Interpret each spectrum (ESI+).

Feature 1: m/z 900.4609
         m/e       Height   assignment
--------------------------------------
     85.0288          778    C4H5O2+
     91.0386          496    C3H7O3+
     95.0492         1812     C6H7O+
     97.0648          845     C6H9O+
    111.0804          845    C7H11O+
    123.0808          589    C8H11O+
    127.0392          636    C6H7O3+
    137.0966          481    C9H13O+
    145.0500          582    C6H9O4+
    161.0959          541   C11H13O+
    163.0597          734   C6H11O5+
    189.1269          586   C13H17O+
    227.9629          418  C3H2NO11+
    251.1402          400
    265.1962          471    C20H25+
    350.8785          384
    421.2692          472
    463.2830         2737  C30H39O4+
    481.2950        10000  C30H41O5+
    499.3049         2159  C30H43O6+
    626.1957          440 C24H36NO18+
Assignment: Likely formula C44H66O18 ([M+NH4]+, ion C44H70NO18+). Likely class: Steroids and steroid derivatives. RT = 3.6 min.
Structure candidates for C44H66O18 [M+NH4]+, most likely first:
  CC(=O)OC(C)(C)C=CC(=O)C(C)(O)C1C(O)CC2(C)C3CC=C4C(CC(OC5OC(CO)C(O)C(O)C5OC5OC(CO)C(O)C(O)C5O)C(=O)C4(C)C)C3(C)C(=O)CC12C (in silico): 6%
  CC(=O)OC(C)(C)C=CC(=O)C(C)(O)C1C(O)CC2(C)C3CC=C4C(CC(OC5OC(CO)C(OC6OC(CO)C(O)C(O)C6O)C(O)C5O)C(=O)C4(C)C)C3(C)C(=O)CC12C (in silico): 4%
  something else: 90%

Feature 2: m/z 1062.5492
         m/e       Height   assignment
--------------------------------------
     85.0285         5615    C4H5O2+
     85.0646          485     C5H9O+
     87.0078         2128    C3H3O3+
     97.0286         3015    C5H5O2+
     99.0446         1355    C5H7O2+
    105.0183         9932    C3H5O4+
    109.0285         2161    C6H5O2+
    109.1011         2201     C8H13+
    121.1009          522
    127.0390        10000    C6H7O3+
    145.0497         2954    C6H9O4+
    173.1323          707    C13H17+
    175.1477          510    C13H19+
    179.1437         2006   C12H19O+
    189.1634          865    C14H21+
    213.0398         1439    C9H9O6+
    219.1751          552   C15H23O+
    221.1543         1919  C14H21O2+
    231.0500         5259   C9H11O7+
    249.0608         3567   C9H13O8+
    337.2523          816   C24H33O+
    353.2846         1469   C25H37O+
    355.2628         4067  C24H35O2+
    373.2747         4958  C24H37O3+
    393.1023         1605 C15H21O12+
    411.1176          543
    419.3337          721
    437.3403         2382  C30H45O2+
Assignment: Likely formula C51H80O22 ([M+NH4]+, ion C51H84NO22+). Likely class: Prenol lipids. RT = 3.6 min

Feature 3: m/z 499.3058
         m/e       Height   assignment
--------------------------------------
     93.0700         1881      C7H9+
     95.0492        10000     C6H7O+
     97.0648         8013     C6H9O+
    105.0698         2489      C8H9+
    107.0855         1929     C8H11+
    109.1012         1514     C8H13+
    111.0805         5200    C7H11O+
    119.0857         2054     C9H11+
    123.0806         2014    C8H11O+
    133.1011         3621    C10H13+
    135.0805         1765    C9H11O+
    145.1013         2737    C11H13+
    147.1168         3220    C11H15+
    151.1119         2113   C10H15O+
    157.1014         1500    C12H13+
    159.1171         2629    C12H15+
    161.0962         7197   C11H13O+
    161.1319         1490    C12H17+
    171.1166         2844    C13H15+
    175.1119         2810   C12H15O+
    187.1117         1908   C13H15O+
    189.1275         4395   C13H17O+
    199.1474         1741    C15H19+
    211.1488         1573    C16H19+
    241.1591         1968   C17H21O+
    265.1959         2117    C20H25+
    463.2835         3606  C30H39O4+
    481.2952         6533  C30H41O5+
Assignment: Composition C30H43O6+; not identified further. Likely class: Steroids and steroid derivatives. RT = 3.6 min

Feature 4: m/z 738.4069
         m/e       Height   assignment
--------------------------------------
     95.0492         2571     C6H7O+
     97.0649         1715     C6H9O+
    107.0856          608     C8H11+
    111.0805         1433    C7H11O+
    123.0805          776    C8H11O+
    133.1012          714    C10H13+
    137.0959          662    C9H13O+
    139.0754          725   C8H11O2+
    145.1013          762    C11H13+
    147.1167          841    C11H15+
    149.0963          605   C10H13O+
    151.1118          718   C10H15O+
    159.1171          863    C12H15+
    161.0962         2075   C11H13O+
    161.1324          607    C12H17+
    171.1167          751    C13H15+
    175.1117          967   C12H15O+
    187.1120          637   C13H15O+
    189.1274         1613   C13H17O+
    199.1481          607    C15H19+
    231.1017          620  C14H15O3+
    241.1588          934   C17H21O+
    325.2162          707  C22H29O2+
    421.2739          758  C28H37O3+
    445.2737          790
    463.2843         3845
    481.2950        10000  C30H41O5+
    499.3057         1774
Assignment: [M+NH4]+, C38H56O13, CC(=O)OC(C)(C)C=CC(=O)C(C)(O)C1C(O)CC2(C)C3CC=C4C(CC(OC5OC(CO)C(O)C(O)C5O)C(=O)C4(C)C)C3(C)C(=O)CC12C, Cucurbitacin B 2-O-beta-D-glucoside [level 2] Stereochemistry is not determined. RT = 3.6 min

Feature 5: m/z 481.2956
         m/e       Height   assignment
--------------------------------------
     95.0492         6680     C6H7O+
     97.0649         2175     C6H9O+
    105.0698          984      C8H9+
    107.0855          992     C8H11+
    109.1011         1070     C8H13+
    111.0804         1194    C7H11O+
    119.0854          945     C9H11+
    123.0803         1418    C8H11O+
    133.1013         1080    C10H13+
    135.0804          851    C9H11O+
    145.1009         1499    C11H13+
    147.1169         1984    C11H15+
    151.1118          869   C10H15O+
    157.1015          877    C12H13+
    159.1173         1417    C12H15+
    161.0958         1140   C11H13O+
    161.1325          818    C12H17+
    171.1170         1416    C13H15+
    175.1120         1318   C12H15O+
    177.1285          675   C12H17O+
    187.1116          721   C13H15O+
    189.1272         2722   C13H17O+
    263.1788          709    C20H23+
    265.1938          820
    279.1737          458   C20H23O+
    307.2050          748   C22H27O+
    463.2837         1534  C30H39O4+
    481.2949        10000 C30H41O5+ precursor
Assignment: Composition C30H41O5+; not identified further. Likely class: Steroids and steroid derivatives. RT = 3.6 min

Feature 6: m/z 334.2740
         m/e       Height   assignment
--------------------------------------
     81.0700          120
     85.0651           90
     91.0543         3850      C7H7+
     95.0856          144
     97.0649         2333     C6H9O+
     99.0805          398    C6H11O+
    121.1012          115
    136.1124         1083    C9H14N+
    161.9771           85
    163.1483          159    C12H19+
    181.1588         1941   C12H21O+
    199.1689          996  C12H23O2+
    226.2168          115
    242.2118         1288 C14H28NO2+
    275.7080           84
    334.2741        10000 C21H36NO2+ precursor
Assignment: Composition C21H36NO2+; not identified further. RT = 3.6 min

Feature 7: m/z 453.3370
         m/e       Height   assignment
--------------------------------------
     81.0201          372
     81.0702          679      C6H9+
    105.0702          580      C8H9+
    107.0853          865     C8H11+
    109.1013         4395     C8H13+
    119.0853          693     C9H11+
    121.1014          938
    123.1173          637     C9H15+
    133.1012          624    C10H13+
    135.1166          649    C10H15+
    144.0436          419
    145.1010          875    C11H13+
    147.1173          578    C11H15+
    157.1015          581    C12H13+
    159.1164         1490    C12H15+
    161.0372          466
    171.1167         1613    C13H15+
    173.1318          845    C13H17+
    175.1468         1511
    187.1481          482    C14H19+
    285.2206          731   C20H29O+
    368.9716          515
    417.3170          573   C30H41O+
    435.3283         1888
    453.3365        10000 C30H45O3+ precursor
Assignment: Composition C30H45O3+; not identified further. RT = 3.6 min

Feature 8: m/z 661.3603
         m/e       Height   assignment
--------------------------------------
     85.0286         1209    C4H5O2+
     95.0492         2098     C6H7O+
     95.0856          968     C7H11+
     97.0649         2288     C6H9O+
    107.0857         1097     C8H11+
    111.0805        10000    C7H11O+
    123.0805         4006    C8H11O+
    135.0801         1543    C9H11O+
    137.0959         1608    C9H13O+
    139.0754         3381   C8H11O2+
    145.1016         1422    C11H13+
    147.1169         1736    C11H15+
    149.0961         1228   C10H13O+
    159.1170         1451    C12H15+
    161.0967         1793   C11H13O+
    161.1328          980    C12H17+
    165.0909         2081  C10H13O2+
    171.1172         1028    C13H15+
    175.1119         1608   C12H15O+
    187.1112         1461   C13H15O+
    189.1274         2617   C13H17O+
    199.1126          941   C14H15O+
    223.1489         1051    C17H19+
    369.2069         1310  C23H29O4+
    403.2637          952  C28H35O2+
    421.2742         1115  C28H37O3+
    463.2824         2666
    481.2957         6177  C30H41O5+
Assignment: Composition C36H53O11+; not identified further. Likely class: Steroids and steroid derivatives. RT = 3.7 min

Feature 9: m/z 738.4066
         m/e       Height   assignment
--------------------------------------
     95.0492         2388     C6H7O+
     97.0649         1675     C6H9O+
    111.0805         1521    C7H11O+
    123.0805          844    C8H11O+
    135.0804          568    C9H11O+
    137.0961          745    C9H13O+
    139.0753          676   C8H11O2+
    145.1012          732    C11H13+
    147.1168          962    C11H15+
    151.1118          745   C10H15O+
    159.1168          909    C12H15+
    161.0962         1742   C11H13O+
    161.1324          605    C12H17+
    163.1117          554   C11H15O+
    171.1168          826    C13H15+
    175.1118          932   C12H15O+
    187.1118          644   C13H15O+
    189.1274         1576   C13H17O+
    199.1482          704    C15H19+
    231.1017          596  C14H15O3+
    241.1588          795   C17H21O+
    265.1951          682    C20H25+
    325.2163          663  C22H29O2+
    421.2732          862  C28H37O3+
    445.2737          812
    463.2846         3875
    481.2951        10000  C30H41O5+
    499.3053         1688
Assignment: Neutral formula C38H56O13 ([M+NH4]+); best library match Cucurbitacin B 2-O-beta-D-glucoside, SMILES CC(=O)OC(C)(C)C=CC(=O)C(C)(O)C1C(O)CC2(C)C3CC=C4C(CC(OC5OC(CO)C(O)C(O)C5O)C(=O)C4(C)C)C3(C)C(=O)CC12C. Stereochemistry is not determined. Compound class: Lipids and lipid-like molecules / Steroids and steroid derivatives. RT = 3.7 min

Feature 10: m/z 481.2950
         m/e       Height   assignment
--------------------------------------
     95.0491         6836     C6H7O+
     97.0649         2181     C6H9O+
    105.0700         1201      C8H9+
    107.0856         1129     C8H11+
    111.0804         1162    C7H11O+
    119.0855          927     C9H11+
    123.0804         1345    C8H11O+
    133.1011          891    C10H13+
    145.1012         1439    C11H13+
    147.1169         2219    C11H15+
    151.1119          698   C10H15O+
    157.1012          729    C12H13+
    159.1170         1340    C12H15+
    161.0961         1030   C11H13O+
    161.1325          801    C12H17+
    171.1169         1552    C13H15+
    175.1121         1128   C12H15O+
    187.1116          806   C13H15O+
    189.1274         2878   C13H17O+
    197.1327          657    C15H17+
    211.1483          679    C16H19+
    241.1590          806   C17H21O+
    263.1794          669    C20H23+
    265.1950          894    C20H25+
    307.2048          673   C22H27O+
    421.2729          680  C28H37O3+
    463.2843         1808  C30H39O4+
    481.2949        10000 C30H41O5+ precursor
Assignment: Composition C30H41O5+; not identified further. RT = 3.7 min

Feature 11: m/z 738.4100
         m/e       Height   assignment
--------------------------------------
     95.0491         1746     C6H7O+
     97.0648         1439     C6H9O+
    107.0856          922     C8H11+
    109.1012         1171     C8H13+
    111.0804         1016    C7H11O+
    133.1013          729    C10H13+
    137.0960          718    C9H13O+
    139.0753          709   C8H11O2+
    145.1010          955    C11H13+
    147.1170          904    C11H15+
    159.1170          764    C12H15+
    161.0963         1365   C11H13O+
    161.1326          810    C12H17+
    171.1171          759    C13H15+
    173.1325         1207
    175.1120          957   C12H15O+
    175.1482          704
    189.1272         1201   C13H17O+
    189.1635          814
    241.1582          834   C17H21O+
    265.1951          756
    419.3311         2319
    421.2735          926  C28H37O3+
    437.3412         1575
    445.2741          766
    463.2844         3855
    481.2950        10000  C30H41O5+
    499.3059         1825  C30H43O6+
Assignment: Tentative: Cucurbitacin B 2-O-beta-D-glucoside (C38H56O13, [M+NH4]+), CC(=O)OC(C)(C)C=CC(=O)C(C)(O)C1C(O)CC2(C)C3CC=C4C(CC(OC5OC(CO)C(O)C(O)C5O)C(=O)C4(C)C)C3(C)C(=O)CC12C, or a close isomer. RT = 3.8 min

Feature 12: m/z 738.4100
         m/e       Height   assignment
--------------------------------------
     95.0492         1907     C6H7O+
     97.0648         1622     C6H9O+
    107.0856         1174     C8H11+
    109.1012         1278     C8H13+
    111.0805         1444    C7H11O+
    119.0854          787     C9H11+
    123.0804          730    C8H11O+
    125.0962         1003
    133.1013          855    C10H13+
    139.0755          914   C8H11O2+
    145.1013          760    C11H13+
    147.1169          960    C11H15+
    159.1169          826    C12H15+
    161.0962         1753   C11H13O+
    161.1326          696    C12H17+
    171.1169          967    C13H15+
    173.1326         1252
    175.1117          806   C12H15O+
    189.1276         1473   C13H17O+
    189.1636          689
    241.1587          738   C17H21O+
    419.3310         2218
    421.2737          881  C28H37O3+
    437.3416         1259
    445.2741          698
    463.2845         4138
    481.2950        10000  C30H41O5+
    499.3057         2013
Assignment: [M+NH4]+ of C38H56O13. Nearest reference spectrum Cucurbitacin B 2-O-beta-D-glucoside, CC(=O)OC(C)(C)C=CC(=O)C(C)(O)C1C(O)CC2(C)C3CC=C4C(CC(OC5OC(CO)C(O)C(O)C5O)C(=O)C4(C)C)C3(C)C(=O)CC12C; the fit is partial, so an isomer is as likely. Class: Lipids and lipid-like molecules > Steroids and steroid derivatives. RT = 3.8 min

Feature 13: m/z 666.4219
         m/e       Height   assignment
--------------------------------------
     83.0493         1074     C5H7O+
    107.0856         1777     C8H11+
    109.1012         4463     C8H13+
    121.1013         1081
    133.1010          845    C10H13+
    135.1168         1501    C10H15+
    137.0962         1165    C9H13O+
    149.0963          969   C10H13O+
    151.1122          881   C10H15O+
    159.1170         2212    C12H15+
    173.1329         1146    C13H17+
    177.1275         1931   C12H17O+
    191.1434          847   C13H19O+
    195.1380         2255  C12H19O2+
    217.1594         1001   C15H21O+
    243.1743         4883   C17H23O+
    327.2318         7695  C22H31O2+
    339.2321         1145  C23H31O2+
    349.2524          960   C25H33O+
    351.2322         1571  C24H31O2+
    369.2427        10000  C24H33O3+
    387.2543          945  C24H35O4+
    421.3110         1153
    433.3106         1081
    439.3209         4614  C29H43O3+
    451.3207         3501
    469.3316         5649  C30H45O4+
    487.3408         1747  C30H47O5+
Assignment: Likely formula C36H56O10 ([M+NH4]+, ion C36H60NO10+). RT = 3.8 min

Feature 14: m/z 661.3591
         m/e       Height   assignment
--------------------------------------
     85.0286          904    C4H5O2+
     95.0855          929     C7H11+
    109.1012          575     C8H13+
    111.0804        10000    C7H11O+
    123.0806         2549    C8H11O+
    135.0801         1584    C9H11O+
    137.0963          681    C9H13O+
    139.0756         1815   C8H11O2+
    145.1010          786    C11H13+
    147.1169          693    C11H15+
    149.0963          754   C10H13O+
    159.1175         1553    C12H15+
    165.0913         1586  C10H13O2+
    175.1119          584   C12H15O+
    183.1175          826    C14H15+
    187.1117          951   C13H15O+
    189.1277         2281   C13H17O+
    199.1120          612   C14H15O+
    223.1477          580    C17H19+
    235.1500          614
    283.1702          553  C19H23O2+
    323.2010          610  C22H27O2+
    369.2052          870  C23H29O4+
    387.2164          646  C23H31O5+
    403.2633          534  C28H35O2+
    421.2760          703
    463.2863         1879  C30H39O4+
    481.2966         2690  C30H41O5+
Assignment: Composition C36H53O11+; not identified further. RT = 3.8 min

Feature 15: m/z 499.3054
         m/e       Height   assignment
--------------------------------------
     95.0491        10000     C6H7O+
     95.0855         1351     C7H11+
     97.0649         8540     C6H9O+
    105.0698         2520      C8H9+
    107.0856         2913     C8H11+
    109.1009         2429     C8H13+
    111.0804         7710    C7H11O+
    119.0858         1354     C9H11+
    123.0805         2964    C8H11O+
    133.1013         2238    C10H13+
    135.0806         1233    C9H11O+
    139.0748         2017   C8H11O2+
    145.1010         2952    C11H13+
    147.1169         3325    C11H15+
    151.1121         2598   C10H15O+
    157.1015         2554    C12H13+
    159.1171         4604    C12H15+
    161.0963         7725   C11H13O+
    161.1329         2245    C12H17+
    171.1163         1434    C13H15+
    175.1119         3601   C12H15O+
    187.1119         1423   C13H15O+
    189.1273         3916   C13H17O+
    199.1482         2206    C15H19+
    213.1270         1218   C15H17O+
    265.1937         1215
    463.2837         3643  C30H39O4+
    481.2947         6045  C30H41O5+
Assignment: Composition C30H43O6+; not identified further. Likely class: Steroids and steroid derivatives. RT = 3.8 min

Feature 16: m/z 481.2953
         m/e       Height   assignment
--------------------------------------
     93.0465          663
     94.8883          661
     95.0492         5322     C6H7O+
     97.0648         1071     C6H9O+
    111.0807          765    C7H11O+
    119.0855          590     C9H11+
    123.0804          723    C8H11O+
    145.1018          799    C11H13+
    147.1168         1448    C11H15+
    153.0361          652
    157.1014         1295    C12H13+
    159.1165          931    C12H15+
    189.1281         2617   C13H17O+
    197.1326          721    C15H17+
    209.1340          655
    210.2172          665
    272.9226          730
    445.2731          916  C30H37O3+
    463.2838         1371  C30H39O4+
    481.2956        10000 C30H41O5+ precursor
Assignment: Composition C30H41O5+; not identified further. RT = 3.8 min

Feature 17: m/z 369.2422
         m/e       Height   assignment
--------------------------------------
     83.0494         1672     C5H7O+
     91.0543          748      C7H7+
     95.0854          611     C7H11+
    107.0856          750     C8H11+
    109.1013          594     C8H13+
    119.0857          349
    121.1011          688
    123.0805         2261    C8H11O+
    125.0963          290
    133.1012          918    C10H13+
    135.0803          336
    137.0963          659    C9H13O+
    159.1172          747    C12H15+
    163.0757          350
    173.1328          296
    185.1328          287
    187.1484          700    C14H19+
    189.1268          354
    189.1633          284
    217.1590         1613   C15H21O+
    241.1964          331
    299.2367          937   C21H31O+
    309.2210          999   C22H29O+
    327.2318        10000  C22H31O2+
    333.2613          362
    339.2318          279
    351.2322         1282  C24H31O2+
    369.2422         5386 C24H33O3+ precursor
Assignment: Composition C24H33O3+; not identified further. Likely class: Steroids and steroid derivatives. RT = 3.9 min

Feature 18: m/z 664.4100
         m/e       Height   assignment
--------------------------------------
     83.0856          821     C6H11+
     97.0285         1036    C5H5O2+
    107.0856         1932     C8H11+
    109.1013         6245     C8H13+
    121.1013          819
    133.1012         1041    C10H13+
    135.0804         2598    C9H11O+
    145.1011         1157    C11H13+
    147.1168         1901    C11H15+
    149.0963         3250   C10H13O+
    159.1170          908    C12H15+
    161.1321         1164    C12H17+
    171.1172         1293    C13H15+
    175.1116         1376   C12H15O+
    189.1271         3137   C13H17O+
    203.1433          891   C14H19O+
    225.1646          914    C17H21+
    307.2063         1403   C22H27O+
    319.2269         2278  C20H31O3+
    325.2164         3533  C22H29O2+
    343.2267          813  C22H31O3+
    367.2275         2205  C24H31O3+
    385.2374         3313  C24H33O4+
    407.2947         1880  C28H39O2+
    425.3035         1578
    449.3054         3787
    467.3162        10000  C30H43O4+
    563.3395         1294  C35H47O6+
Assignment: Likely formula C36H54O10 ([M+NH4]+, ion C36H58NO10+). RT = 3.9 min.
Structure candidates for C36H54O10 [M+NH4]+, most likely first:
  CC(C)=CC1CC(C)(O)C2C(CC3(C)C4CC=C5C(CC(OC6OC(CO)C(O)C(O)C6O)C(=O)C5(C)C)C4(C)C(=O)CC23C)O1 (in silico): 12%
  something else: 88%

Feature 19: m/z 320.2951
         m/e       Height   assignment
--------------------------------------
     91.0543         3589      C7H7+
    212.2382          118
    228.2325         2036  C14H30NO+
    320.2949        10000 C21H38NO+ precursor
Assignment: Composition C21H38NO+; not identified further. Likely class: Benzene and substituted derivatives. RT = 3.9 min.
Structure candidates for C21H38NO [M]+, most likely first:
  benzyl-(2-hydroxydodecyl)-dimethylazanium, CCCCCCCCCCC(O)C[N+](C)(C)Cc1ccccc1: 18%
  benzyl-(12-hydroxydodecyl)-dimethylazanium, C[N+](C)(CCCCCCCCCCCCO)Cc1ccccc1: 12%
  benzyl-(11-hydroxydodecyl)-dimethylazanium, CC(O)CCCCCCCCCC[N+](C)(C)Cc1ccccc1: 5%
  something else: 65%

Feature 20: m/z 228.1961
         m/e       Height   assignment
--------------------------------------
     79.0545          613      C6H7+
     81.0701         4146      C6H9+
     83.0858         3569     C6H11+
     85.0650          580     C5H9O+
     91.0543          569      C7H7+
     93.0700         1080      C7H9+
     95.0856        10000     C7H11+
     97.0650         1022     C6H9O+
     97.1013         2617     C7H13+
    105.0701          721      C8H9+
    107.0856          761     C8H11+
    109.1013         6436     C8H13+
    111.0807          997    C7H11O+
    111.1168          462     C8H15+
    119.0857         1761     C9H11+
    121.1014          508
    123.0805          472    C8H11O+
    123.1169          759     C9H15+
    133.1013         2058    C10H13+
    135.1171          676    C10H15+
    137.0963          897
    147.1171         1184    C11H15+
    149.1330          594    C11H17+
    151.1483         1465    C11H19+
    175.1483         6895    C13H19+
    193.1590         2627   C13H21O+
    211.1697         1012  C13H23O2+
    228.1964         1208 C13H26NO2+ precursor
Assignment: Composition C13H26NO2+; not identified further. Likely class: Fatty Acyls. RT = 3.9 min

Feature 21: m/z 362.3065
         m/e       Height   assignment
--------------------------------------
     91.0544         3323      C7H7+
     91.9143          117
     95.0855          157     C7H11+
     97.0650          507     C6H9O+
     99.0806          175    C6H11O+
    109.1011          125
    121.1017          156
    136.1117          212    C9H14N+
    191.1791          178    C14H23+
    209.1907          394   C14H25O+
    227.2014          544  C14H27O2+
    254.2482          476  C16H32NO+
    262.2172          179  C17H28NO+
    270.2433         1127 C16H32NO2+
    290.0216          105
    304.0918          107
    362.3059        10000 C23H40NO2+ precursor
Assignment: Composition C23H40NO2+; not identified further. Likely class: Benzene and substituted derivatives. RT = 4.0 min

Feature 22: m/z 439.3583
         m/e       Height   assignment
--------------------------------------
     76.1085          283
     83.0494          407     C5H7O+
     95.0858         1356     C7H11+
    107.0856          674     C8H11+
    109.1014         2710     C8H13+
    119.0859          499     C9H11+
    121.1010          681
    123.1171          406     C9H15+
    135.1166          558    C10H15+
    145.1015          372    C11H13+
    147.1173          597    C11H15+
    161.1329         1432    C12H17+
    163.1466          362
    164.0858          304
    173.1325         1135    C13H17+
    175.1487         1104    C13H19+
    185.1329          394    C14H17+
    187.1477          334    C14H19+
    189.1647          395    C14H21+
    199.1496          381
    220.2537          300
    365.9924          388
    403.3362          611    C30H43+
    421.3479         3601   C30H45O+
    439.3572        10000 C30H47O2+ precursor
Assignment: Composition C30H47O2+; not identified further. RT = 4.0 min

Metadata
Sample origin: Cucumis melo
Instrument: Q Exactive
Treatment: Pseudomonas 1606 plus Bacillus 3610
Time: 5 days
Material: root, start section
Data set: bacterized roots
MassIVE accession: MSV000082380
